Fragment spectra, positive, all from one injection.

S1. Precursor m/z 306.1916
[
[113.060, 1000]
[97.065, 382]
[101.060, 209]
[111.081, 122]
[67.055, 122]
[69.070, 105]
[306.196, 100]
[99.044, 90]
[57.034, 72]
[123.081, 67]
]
Ion C14H28NO6+, likely [M+NH4]+ of C14H24O6; structure open. RT 3.6 min.

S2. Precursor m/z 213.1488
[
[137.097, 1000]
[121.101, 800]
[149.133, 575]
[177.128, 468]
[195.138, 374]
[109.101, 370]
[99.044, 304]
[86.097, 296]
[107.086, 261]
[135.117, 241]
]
Level 4: C12H21O3+. RT 3.6 min.

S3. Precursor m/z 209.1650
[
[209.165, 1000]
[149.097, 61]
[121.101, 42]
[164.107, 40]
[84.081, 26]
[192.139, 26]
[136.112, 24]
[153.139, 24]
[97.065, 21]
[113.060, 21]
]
Ion C12H21N2O+, likely [M+H]+ of C12H20N2O; structure open. RT 3.6 min.

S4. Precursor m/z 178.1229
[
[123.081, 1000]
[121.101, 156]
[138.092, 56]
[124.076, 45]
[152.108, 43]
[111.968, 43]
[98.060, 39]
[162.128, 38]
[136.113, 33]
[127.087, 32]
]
The ion is C11H16NO+. RT 3.6 min.

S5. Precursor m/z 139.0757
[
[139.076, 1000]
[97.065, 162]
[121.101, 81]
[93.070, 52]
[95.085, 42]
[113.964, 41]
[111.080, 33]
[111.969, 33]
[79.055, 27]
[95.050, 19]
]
The ion is C8H11O2+. RT 3.7 min.
Chance of each structure for C8H10O2 [M+H]+: 2-Acetyl-3,5-dimethylfuran, CC(=O)c1oc(C)cc1C 0.09; 3-Acetyl-2,5-dimethylfuran, CC(=O)c1cc(C)oc1C 0.07; 1-(4,5-dimethylfuran-2-yl)ethanone, CC(=O)c1cc(C)c(C)o1 0.04; [(E)-hex-2-en-4-ynyl] acetate, CC#CC=CCOC(C)=O 0.03; something else 0.77

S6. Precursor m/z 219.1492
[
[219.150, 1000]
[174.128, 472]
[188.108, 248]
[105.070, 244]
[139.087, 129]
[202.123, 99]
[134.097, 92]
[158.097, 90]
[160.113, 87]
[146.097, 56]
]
Ion C13H19N2O+, likely [M+H]+ of C13H18N2O; structure open. RT 3.7 min.

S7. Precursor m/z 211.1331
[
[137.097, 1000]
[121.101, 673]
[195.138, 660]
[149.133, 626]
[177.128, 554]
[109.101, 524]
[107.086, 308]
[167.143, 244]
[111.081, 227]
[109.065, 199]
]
The ion is C12H19O3+. RT 3.7 min.

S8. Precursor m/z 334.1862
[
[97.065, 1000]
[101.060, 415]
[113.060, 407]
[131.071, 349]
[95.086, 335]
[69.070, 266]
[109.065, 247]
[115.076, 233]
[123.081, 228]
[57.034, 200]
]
The ion is C15H28NO7+. RT 3.8 min.

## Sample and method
Sample origin: Homo sapiens
MS platform: Q Exactive
Sample: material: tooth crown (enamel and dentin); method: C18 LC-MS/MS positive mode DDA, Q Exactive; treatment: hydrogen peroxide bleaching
Title: phase 3 300 human teeth samples
